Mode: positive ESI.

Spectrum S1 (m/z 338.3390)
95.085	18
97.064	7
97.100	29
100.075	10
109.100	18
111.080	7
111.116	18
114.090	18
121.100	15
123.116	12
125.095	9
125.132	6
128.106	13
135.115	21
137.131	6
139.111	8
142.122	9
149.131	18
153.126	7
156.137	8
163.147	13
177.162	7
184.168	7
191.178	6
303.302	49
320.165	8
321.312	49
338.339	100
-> C22H44NO+; most likely C22H43NO as [M+H]+. No structure assigned. Class: Fatty Acyls. Elutes at 3.1 min.
Annotated peaks: 338.339 precursor; 321.312 C22H41O+ loss of NH3; 303.302 C22H39+ loss of H2O + NH3; 184.168 C11H22NO+; 177.162 C13H21+; 163.147 C12H19+; 156.137 C9H18NO+; 153.126 C10H17O+; 149.131 C11H17+; 142.122 C8H16NO+; 139.111 C9H15O+; 137.131 C10H17+; 135.115 C10H15+; 128.106 C7H14NO+; 125.132 C9H17+; 125.095 C8H13O+; 123.116 C9H15+; 121.100 C9H13+; 114.090 C6H12NO+; 111.116 C8H15+; 111.080 C7H11O+; 109.100 C8H13+; 100.075 C5H10NO+; 97.100 C7H13+; 97.064 C6H9O+; 95.085 C7H11+

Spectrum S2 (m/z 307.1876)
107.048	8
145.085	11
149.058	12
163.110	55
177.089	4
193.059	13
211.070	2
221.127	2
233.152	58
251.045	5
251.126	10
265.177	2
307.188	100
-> The ion is C18H27O4+. Elutes at 12.1 min.
Annotated peaks: 307.188 precursor; 251.126 C14H19O4+ loss of C4H8; 233.152 C15H21O2+ loss of C3H6O2; 177.089 C11H13O2+; 163.110 C11H15O+; 149.058 C9H9O2+; 145.085 C7H13O3+; 107.048 C7H7O+

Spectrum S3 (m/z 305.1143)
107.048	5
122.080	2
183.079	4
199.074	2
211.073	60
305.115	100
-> C20H17O3+; most likely C20H16O3 as [M+H]+. No structure assigned. Elutes at 9.3 min.
Possible structures for C20H16O3 [M+H]+ (probability): 4-[2,2-bis(4-hydroxyphenyl)ethenyl]phenol, Oc1ccc(C=C(c2ccc(O)cc2)c2ccc(O)cc2)cc1: 0.19; Cc1cc(C(=C2C=CC(=O)C=C2)c2ccc(O)cc2)ccc1O: 0.14; other: 0.67
Annotated peaks: 305.115 precursor; 211.073 C14H11O2+ loss of C6H6O; 199.074 C13H11O2+; 183.079 C13H11O+; 107.048 C7H7O+

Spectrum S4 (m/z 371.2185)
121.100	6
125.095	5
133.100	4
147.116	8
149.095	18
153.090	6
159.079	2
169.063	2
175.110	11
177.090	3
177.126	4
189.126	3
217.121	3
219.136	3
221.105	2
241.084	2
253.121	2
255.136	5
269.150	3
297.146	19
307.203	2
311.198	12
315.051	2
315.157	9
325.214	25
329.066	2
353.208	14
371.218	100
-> The ion is C23H31O4+. Elutes at 12.7 min.
Annotated peaks: 371.218 precursor; 353.208 C23H29O3+ loss of H2O; 325.214 C22H29O2+ loss of CH2O2; 315.157 C19H23O4+ loss of C4H8; 311.198 C21H27O2+ loss of C2H4O2; 307.203 C22H27O+ loss of CH2O2 + H2O; 297.146 C19H21O3+ loss of C4H10O; 255.136 C17H19O2+; 253.121 C17H17O2+; 241.084 C15H13O3+; 219.136 C14H19O2+; 217.121 C14H17O2+; 189.126 C13H17O+; 177.126 C12H17O+; 177.090 C11H13O2+; 175.110 C12H15O+; 169.063 C12H9O+; 159.079 C11H11O+; 153.090 C9H13O2+; 149.095 C10H13O+; 147.116 C11H15+; 133.100 C10H13+; 125.095 C8H13O+; 121.100 C9H13+

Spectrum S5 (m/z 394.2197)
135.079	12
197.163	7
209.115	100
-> [M+NH4]+ of C21H28O6: Bisphenol A bis(2,3-dihydroxypropyl) ether, CC(C)(c1ccc(OCC(O)CO)cc1)c1ccc(OCC(O)CO)cc1. Class: Benzene and substituted derivatives. Elutes at 7.3 min.
Possible structures for C21H28O6 [M+NH4]+ (probability): Bisphenol A bis(2,3-dihydroxypropyl) ether, CC(C)(c1ccc(OCC(O)CO)cc1)c1ccc(OCC(O)CO)cc1: 0.96; other: 0.04
Annotated peaks: 209.115 C12H17O3+ from *C(C)(C)c1ccc(OCC(O)CO)cc1; 135.079 C9H11O+

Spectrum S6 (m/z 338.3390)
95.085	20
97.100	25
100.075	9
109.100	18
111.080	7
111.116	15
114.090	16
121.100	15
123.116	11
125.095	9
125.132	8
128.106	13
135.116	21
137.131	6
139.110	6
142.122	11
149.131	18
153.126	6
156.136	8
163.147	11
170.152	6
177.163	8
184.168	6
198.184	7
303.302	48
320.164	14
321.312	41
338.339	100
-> C22H44NO+; most likely C22H43NO as [M+H]+. No structure assigned. Class: Fatty Acyls. Elutes at 7.2 min.
Annotated peaks: 338.339 precursor; 321.312 C22H41O+ loss of NH3; 303.302 C22H39+ loss of H2O + NH3; 198.184 C12H24NO+; 184.168 C11H22NO+; 177.163 C13H21+; 170.152 C10H20NO+; 163.147 C12H19+; 156.136 C9H18NO+; 153.126 C10H17O+; 149.131 C11H17+; 142.122 C8H16NO+; 139.110 C9H15O+; 137.131 C10H17+; 135.116 C10H15+; 128.106 C7H14NO+; 125.132 C9H17+; 125.095 C8H13O+; 123.116 C9H15+; 121.100 C9H13+; 114.090 C6H12NO+; 111.116 C8H15+; 111.080 C7H11O+; 109.100 C8H13+; 100.075 C5H10NO+; 97.100 C7H13+; 95.085 C7H11+

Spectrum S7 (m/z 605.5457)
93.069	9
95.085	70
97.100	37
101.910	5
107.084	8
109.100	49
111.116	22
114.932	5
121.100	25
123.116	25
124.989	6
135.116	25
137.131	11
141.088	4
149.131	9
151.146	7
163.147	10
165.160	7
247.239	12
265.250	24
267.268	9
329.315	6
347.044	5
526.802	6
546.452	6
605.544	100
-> C39H73O4+; most likely C39H74O5 as [M+H-H2O]+. No structure assigned. Class: Glycerolipids. Elutes at 0.7 min.
Annotated peaks: 605.544 precursor; 265.250 C18H33O+; 247.239 C18H31+; 163.147 C12H19+; 151.146 C11H19+; 149.131 C11H17+; 137.131 C10H17+; 135.116 C10H15+; 123.116 C9H15+; 121.100 C9H13+; 111.116 C8H15+; 109.100 C8H13+; 107.084 C8H11+; 97.100 C7H13+; 95.085 C7H11+; 93.069 C7H9+

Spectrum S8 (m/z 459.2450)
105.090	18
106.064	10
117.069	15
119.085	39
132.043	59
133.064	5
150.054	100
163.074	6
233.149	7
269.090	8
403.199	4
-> C25H35N2O6+; most likely C25H34N2O6 as [M+H]+. No structure assigned. Class: Benzene and substituted derivatives. Elutes at 9.4 min.
Possible structures for C25H34N2O6 [M+H]+ (probability): CC(C)(CO)COC(=O)Nc1ccc(Cc2ccc(NC(=O)OCC(C)(C)CO)cc2)cc1 (in silico): 0.09; O=C(Nc1ccc(Cc2ccc(NC(=O)OCCCCCO)cc2)cc1)OCCCCCO (in silico): 0.03; other: 0.88
Annotated peaks: 269.090 C15H13N2O3+; 163.074 C10H11O2+; 150.054 C8H8NO2+; 133.064 C9H9O+; 132.043 C8H6NO+; 119.085 C9H11+; 117.069 C9H9+; 106.064 C7H8N+; 105.090 C5H13O2+

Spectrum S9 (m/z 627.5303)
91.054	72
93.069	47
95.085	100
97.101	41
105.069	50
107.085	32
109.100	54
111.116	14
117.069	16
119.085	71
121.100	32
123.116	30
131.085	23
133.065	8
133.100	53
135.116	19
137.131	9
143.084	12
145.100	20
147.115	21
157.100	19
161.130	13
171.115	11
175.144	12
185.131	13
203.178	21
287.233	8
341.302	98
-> C41H71O4+; most likely C41H72O5 as [M+H-H2O]+. No structure assigned. Class: Glycerolipids. Elutes at 8.9 min.
Annotated peaks: 341.302 C21H41O3+; 203.178 C15H23+; 185.131 C14H17+; 171.115 C13H15+; 157.100 C12H13+; 147.115 C11H15+; 145.100 C11H13+; 143.084 C11H11+; 137.131 C10H17+; 135.116 C10H15+; 133.100 C10H13+; 133.065 C9H9O+; 131.085 C10H11+; 123.116 C9H15+; 121.100 C9H13+; 119.085 C9H11+; 117.069 C9H9+; 111.116 C8H15+; 109.100 C8H13+; 107.085 C8H11+; 105.069 C8H9+; 97.101 C7H13+; 95.085 C7H11+; 93.069 C7H9+; 91.054 C7H7+

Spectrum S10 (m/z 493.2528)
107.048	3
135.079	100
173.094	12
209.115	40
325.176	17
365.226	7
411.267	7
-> C30H37O6+; most likely C30H36O6 as [M+H]+. No structure assigned. Elutes at 11.3 min.
Possible structures for C30H36O6 [M+H]+ (probability): C=C(C)c1ccc(OCC(O)COc2ccc(C(C)(C)c3ccc(OCC(O)CO)cc3)cc2)cc1 (in silico): 0.18; other: 0.82
Annotated peaks: 325.176 C21H25O3+; 209.115 C12H17O3+; 173.094 C12H13O+; 135.079 C9H11O+

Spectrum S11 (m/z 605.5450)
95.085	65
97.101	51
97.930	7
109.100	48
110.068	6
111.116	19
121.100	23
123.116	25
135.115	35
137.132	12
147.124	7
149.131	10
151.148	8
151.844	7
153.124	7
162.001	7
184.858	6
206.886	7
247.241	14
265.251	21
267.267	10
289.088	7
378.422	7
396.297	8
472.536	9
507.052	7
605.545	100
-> C39H73O4+; most likely C39H74O5 as [M+H-H2O]+. No structure assigned. Class: Glycerolipids. Elutes at 1.8 min.
Annotated peaks: 605.545 precursor; 267.267 C18H35O+; 265.251 C18H33O+; 247.241 C18H31+; 149.131 C11H17+; 137.132 C10H17+; 135.115 C10H15+; 123.116 C9H15+; 121.100 C9H13+; 111.116 C8H15+; 109.100 C8H13+; 97.101 C7H13+; 95.085 C7H11+

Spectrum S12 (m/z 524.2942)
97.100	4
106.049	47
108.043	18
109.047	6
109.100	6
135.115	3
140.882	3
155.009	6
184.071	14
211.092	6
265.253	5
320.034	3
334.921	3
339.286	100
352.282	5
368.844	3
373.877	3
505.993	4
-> Lipid LPS 18:1 (C24H46NO9P, [M+H]+); chains and positions are not fixed. Elutes at 0.9 min.
Annotated peaks: 352.282 C21H38NO3+; 339.286 C21H39O3+; 184.071 C5H15NO4P+; 155.009 C3H8O5P+; 109.100 C8H13+; 108.043 C6H6NO+; 106.049 C3H8NO3+

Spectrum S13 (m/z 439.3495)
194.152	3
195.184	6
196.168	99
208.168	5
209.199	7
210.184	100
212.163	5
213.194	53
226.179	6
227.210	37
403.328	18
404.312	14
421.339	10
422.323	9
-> The ion is C25H47N2O4+. Elutes at 9.6 min.
Annotated peaks: 422.323 C25H44NO4+ loss of NH3; 421.339 C25H45N2O3+ loss of H2O; 404.312 C25H42NO3+ loss of H2O + NH3; 403.328 C25H43N2O2+ loss of 2 H2O; 227.210 C13H27N2O+; 226.179 C13H24NO2+; 213.194 C12H25N2O+; 212.163 C12H22NO2+; 210.184 C13H24NO+; 209.199 C13H25N2+; 208.168 C13H22NO+; 196.168 C12H22NO+; 195.184 C12H23N2+

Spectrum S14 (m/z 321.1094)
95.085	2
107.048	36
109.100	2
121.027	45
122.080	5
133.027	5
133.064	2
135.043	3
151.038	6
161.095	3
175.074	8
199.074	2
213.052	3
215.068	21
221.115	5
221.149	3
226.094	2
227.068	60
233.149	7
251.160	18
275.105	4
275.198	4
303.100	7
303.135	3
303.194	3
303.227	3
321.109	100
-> The ion is C20H17O4+. Elutes at 9.4 min.
Annotated peaks: 321.109 precursor; 303.100 C20H15O3+ loss of H2O; 275.105 C19H15O2+ loss of CH2O2; 227.068 C14H11O3+ loss of C6H6O; 215.068 C13H11O3+; 213.052 C13H9O3+; 175.074 C11H11O2+; 151.038 C8H7O3+; 135.043 C8H7O2+; 133.027 C8H5O2+; 121.027 C7H5O2+; 107.048 C7H7O+

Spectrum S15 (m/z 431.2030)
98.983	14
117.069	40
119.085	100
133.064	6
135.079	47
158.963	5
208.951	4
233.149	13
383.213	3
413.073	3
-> The ion is C24H31O7+. Elutes at 8.8 min.
Annotated peaks: 135.079 C9H11O+; 133.064 C9H9O+; 119.085 C9H11+; 117.069 C9H9+

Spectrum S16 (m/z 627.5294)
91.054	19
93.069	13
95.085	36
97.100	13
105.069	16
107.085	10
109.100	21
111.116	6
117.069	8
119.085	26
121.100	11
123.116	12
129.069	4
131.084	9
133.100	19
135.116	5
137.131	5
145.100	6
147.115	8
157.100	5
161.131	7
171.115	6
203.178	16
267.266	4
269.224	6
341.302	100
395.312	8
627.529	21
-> C41H71O4+; most likely C41H72O5 as [M+H-H2O]+. No structure assigned. Class: Glycerolipids. Elutes at 12.3 min.
Annotated peaks: 627.529 precursor; 395.312 C24H43O4+; 341.302 C21H41O3+; 269.224 C20H29+; 267.266 C18H35O+; 203.178 C15H23+; 171.115 C13H15+; 161.131 C12H17+; 157.100 C12H13+; 147.115 C11H15+; 145.100 C11H13+; 137.131 C10H17+; 135.116 C10H15+; 133.100 C10H13+; 131.084 C10H11+; 123.116 C9H15+; 121.100 C9H13+; 119.085 C9H11+; 117.069 C9H9+; 111.116 C8H15+; 109.100 C8H13+; 107.085 C8H11+; 105.069 C8H9+; 97.100 C7H13+; 95.085 C7H11+; 93.069 C7H9+; 91.054 C7H7+

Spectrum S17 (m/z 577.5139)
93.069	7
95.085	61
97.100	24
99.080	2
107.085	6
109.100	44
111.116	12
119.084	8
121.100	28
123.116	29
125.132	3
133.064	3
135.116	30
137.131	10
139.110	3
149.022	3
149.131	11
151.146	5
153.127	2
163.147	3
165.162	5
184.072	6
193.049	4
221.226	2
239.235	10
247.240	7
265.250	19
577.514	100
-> The ion is C37H69O4+. Class: Glycerolipids. Elutes at 9.4 min.
Annotated peaks: 577.514 precursor; 265.250 C18H33O+; 247.240 C18H31+; 239.235 C16H31O+; 165.162 C12H21+; 163.147 C12H19+; 151.146 C11H19+; 149.131 C11H17+; 139.110 C9H15O+; 137.131 C10H17+; 135.116 C10H15+; 133.064 C9H9O+; 125.132 C9H17+; 123.116 C9H15+; 121.100 C9H13+; 119.084 C9H11+; 111.116 C8H15+; 109.100 C8H13+; 107.085 C8H11+; 97.100 C7H13+; 95.085 C7H11+; 93.069 C7H9+

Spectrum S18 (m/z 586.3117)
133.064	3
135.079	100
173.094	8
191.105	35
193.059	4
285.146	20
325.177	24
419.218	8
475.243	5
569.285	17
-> C36H44NO6+; most likely C36H40O6 as [M+NH4]+. No structure assigned. Class: Benzene and substituted derivatives. Elutes at 12.7 min.
Possible structures for C36H40O6 [M+NH4]+ (probability): CC(C)(c1ccc(O)cc1)c1ccc(OCC(O)COc2ccc(C(C)(C)c3ccc(OCC4CO4)cc3)cc2)cc1: 0.22; CC1(C)c2ccc(cc2)OCC(O)COc2ccc(cc2)C(C)(C)c2ccc(cc2)OCC(O)COc2ccc1cc2: 0.22; other: 0.56
Annotated peaks: 569.285 C36H41O6+ loss of NH3; 475.243 C30H35O5+; 419.218 C27H31O4+; 325.177 C21H25O3+; 285.146 C18H21O3+; 191.105 C12H15O2+; 173.094 C12H13O+; 135.079 C9H11O+

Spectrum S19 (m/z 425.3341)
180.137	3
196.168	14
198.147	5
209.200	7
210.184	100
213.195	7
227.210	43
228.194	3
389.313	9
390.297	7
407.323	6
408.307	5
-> The ion is C24H45N2O4+. Elutes at 8.9 min.
Annotated peaks: 408.307 C24H42NO4+ loss of NH3; 407.323 C24H43N2O3+ loss of H2O; 390.297 C24H40NO3+ loss of H2O + NH3; 389.313 C24H41N2O2+ loss of 2 H2O; 227.210 C13H27N2O+; 213.195 C12H25N2O+; 210.184 C13H24NO+; 209.200 C13H25N2+; 198.147 C11H20NO2+; 196.168 C12H22NO+

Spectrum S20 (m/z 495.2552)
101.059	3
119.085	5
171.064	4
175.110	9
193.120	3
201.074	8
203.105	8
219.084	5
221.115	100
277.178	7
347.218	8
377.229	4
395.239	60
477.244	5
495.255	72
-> The ion is best explained as C26H39O9+. Elutes at 8.9 min.
Annotated peaks: 495.255 precursor; 477.244 C26H37O8+ loss of H2O; 395.239 C22H35O6+; 377.229 C22H33O5+; 347.218 C21H31O4+; 277.178 C17H25O3+; 221.115 C13H17O3+; 219.084 C9H15O6+; 203.105 C13H15O2+; 201.074 C9H13O5+; 175.110 C12H15O+; 171.064 C8H11O4+; 119.085 C9H11+

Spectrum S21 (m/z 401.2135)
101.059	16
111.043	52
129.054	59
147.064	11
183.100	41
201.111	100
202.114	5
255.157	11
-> The ion is C20H33O8+. Class: Carboxylic acids and derivatives. Elutes at 9.5 min.
Annotated peaks: 255.157 C14H23O4+; 201.111 C10H17O4+; 183.100 C10H15O3+; 147.064 C6H11O4+; 129.054 C6H9O3+; 111.043 C6H7O2+; 101.059 C5H9O2+

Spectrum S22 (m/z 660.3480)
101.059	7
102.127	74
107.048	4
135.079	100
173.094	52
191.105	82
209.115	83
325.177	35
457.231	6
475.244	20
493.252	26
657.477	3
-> The ion is C39H50NO8+. Class: Benzene and substituted derivatives. Elutes at 11.7 min.
Annotated peaks: 475.244 C30H35O5+; 325.177 C21H25O3+; 209.115 C12H17O3+; 191.105 C12H15O2+; 173.094 C12H13O+; 135.079 C9H11O+; 101.059 C5H9O2+

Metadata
Organism or sample type: Homo sapiens
Instrument: LTQ Orbitrap Velos
Preparation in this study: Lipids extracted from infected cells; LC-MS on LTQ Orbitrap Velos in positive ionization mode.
Treatment: icSARS-CoV delta ORF6 mutant infection
Strain: 2B4
Time: 48 h post-infection
Dose: MOI 5
Material: cells
Method: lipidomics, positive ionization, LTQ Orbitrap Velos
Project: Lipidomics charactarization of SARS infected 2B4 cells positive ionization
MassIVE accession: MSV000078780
